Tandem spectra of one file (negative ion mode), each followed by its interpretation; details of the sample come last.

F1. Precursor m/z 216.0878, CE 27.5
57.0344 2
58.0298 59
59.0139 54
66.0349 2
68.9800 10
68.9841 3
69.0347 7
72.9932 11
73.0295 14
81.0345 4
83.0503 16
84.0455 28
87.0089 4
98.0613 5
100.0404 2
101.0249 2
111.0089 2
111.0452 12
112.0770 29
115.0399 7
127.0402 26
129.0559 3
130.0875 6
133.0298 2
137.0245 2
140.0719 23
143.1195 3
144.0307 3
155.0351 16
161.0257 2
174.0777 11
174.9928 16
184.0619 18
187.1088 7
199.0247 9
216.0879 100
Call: Ion C9H14NO5-, likely [M-H]- of C9H15NO5; structure open. Likely class: Carboxylic acids and derivatives.
Peaks: 57.0344 = C3H5O-; 58.0298 = C2H4NO-; 59.0139 = C2H3O2-; 69.0347 = C4H5O-; 72.9932 = C2HO3-; 73.0295 = C3H5O2-; 81.0345 = C5H5O-; 83.0503 = C5H7O-; 84.0455 = C4H6NO-; 87.0089 = C3H3O3-; 98.0613 = C5H8NO-; 111.0089 = C5H3O3-; 111.0452 = C6H7O2-; 112.0770 = C6H10NO-; 115.0399 = C5H7O3-; 127.0402 = C6H7O3-; 129.0559 = C6H9O3-; 130.0875 = C6H12NO2-; 133.0298 = C8H5O2-; 137.0245 = C7H5O3-; 140.0719 = C7H10NO2-; 144.0307 = C5H6NO4-; 155.0351 = C7H7O4-; 174.0777 = C7H12NO4-; 184.0619 = C8H10NO4-; 216.0879 = precursor
Ranked candidates for C9H15NO5 [M-H]-: 0.12 2-acetamido-6-methoxy-6-oxohexanoic acid, COC(=O)CCCC(NC(C)=O)C(=O)O (in silico); 0.88 not listed

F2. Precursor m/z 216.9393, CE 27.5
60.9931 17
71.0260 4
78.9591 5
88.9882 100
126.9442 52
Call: No annotation.

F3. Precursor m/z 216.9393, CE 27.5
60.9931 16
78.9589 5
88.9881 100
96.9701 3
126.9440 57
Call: Unknown.

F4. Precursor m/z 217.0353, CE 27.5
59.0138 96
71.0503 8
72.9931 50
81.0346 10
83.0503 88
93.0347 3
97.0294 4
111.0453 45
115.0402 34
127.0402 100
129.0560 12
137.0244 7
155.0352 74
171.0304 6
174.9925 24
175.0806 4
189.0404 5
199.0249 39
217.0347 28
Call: Composition C8H9O7-; not identified further.
Peaks: 59.0138 = C2H3O2-; 71.0503 = C4H7O-; 72.9931 = C2HO3-; 81.0346 = C5H5O-; 83.0503 = C5H7O-; 97.0294 = C5H5O2-; 111.0453 = C6H7O2-; 115.0402 = C5H7O3-; 127.0402 = C6H7O3-; 129.0560 = C6H9O3-; 137.0244 = C7H5O3-; 155.0352 = C7H7O4-; 171.0304 = C7H7O5-; 189.0404 = C7H9O6-; 199.0249 = C8H7O6-; 217.0347 = precursor

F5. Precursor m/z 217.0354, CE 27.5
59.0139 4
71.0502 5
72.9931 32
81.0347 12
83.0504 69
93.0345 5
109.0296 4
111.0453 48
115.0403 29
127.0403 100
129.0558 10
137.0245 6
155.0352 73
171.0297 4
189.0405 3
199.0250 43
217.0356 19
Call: Composition C8H9O7-; not identified further.
Peaks: 71.0502 = C4H7O-; 72.9931 = C2HO3-; 81.0347 = C5H5O-; 83.0504 = C5H7O-; 93.0345 = C6H5O-; 109.0296 = C6H5O2-; 111.0453 = C6H7O2-; 115.0403 = C5H7O3-; 127.0403 = C6H7O3-; 129.0558 = C6H9O3-; 137.0245 = C7H5O3-; 155.0352 = C7H7O4-; 199.0250 = C8H7O6-; 217.0356 = precursor

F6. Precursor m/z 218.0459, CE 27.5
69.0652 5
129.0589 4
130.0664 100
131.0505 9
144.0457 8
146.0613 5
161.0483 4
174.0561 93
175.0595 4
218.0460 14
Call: Ion C11H8NO4-, likely [M-H]- of C11H9NO4; structure open.
Peaks: 130.0664 = C9H8N-; 131.0505 = C9H7O-; 144.0457 = C9H6NO-; 146.0613 = C9H8NO-; 174.0561 = C10H8NO2-; 218.0460 = precursor
Ranked candidates for C11H9NO4 [M-H]-: 0.21 3-(carboxymethyl)-1H-indole-2-carboxylic acid, O=C(O)Cc1c(C(=O)O)[nH]c2ccccc12; 0.06 O=C1C=C(Nc2ccccc2C(=O)O)CO1 (in silico); 0.73 not listed

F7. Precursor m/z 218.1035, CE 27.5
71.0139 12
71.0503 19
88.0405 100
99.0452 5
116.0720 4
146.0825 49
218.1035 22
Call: [M-H]-, C9H17NO5, CC(C)(CO)C(O)C(=O)NCCC(=O)O, pantothenic acid [level 2].
Peaks: 71.0139 = C3H3O2-; 71.0503 = C4H7O- (piece *C(C)(C)CO); 88.0405 = C3H6NO2-; 99.0452 = C5H7O2-; 116.0720 = C5H10NO2-; 146.0825 = C6H12NO3- (piece *NC(=O)C(O)C(C)(C)CO); 218.1035 = precursor

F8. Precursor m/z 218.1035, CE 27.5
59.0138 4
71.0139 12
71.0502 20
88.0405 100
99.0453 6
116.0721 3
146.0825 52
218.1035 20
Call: [M-H]- of pantothenic acid (C9H17NO5); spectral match. CC(C)(CO)C(O)C(=O)NCCC(=O)O Stereochemistry is not determined. Belongs to Organooxygen compounds.
Peaks: 59.0138 = C2H3O2- acetate or sugar cross-ring ion; 71.0139 = C3H3O2-; 71.0502 = C4H7O- (piece *C(C)(C)CO); 88.0405 = C3H6NO2-; 99.0453 = C5H7O2-; 116.0721 = C5H10NO2-; 146.0825 = C6H12NO3- (piece *NC(=O)C(O)C(C)(C)CO); 218.1035 = precursor

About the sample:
Source given for the study: Persicaria chinensis
Mass spectrometer: Q Exactive
Project: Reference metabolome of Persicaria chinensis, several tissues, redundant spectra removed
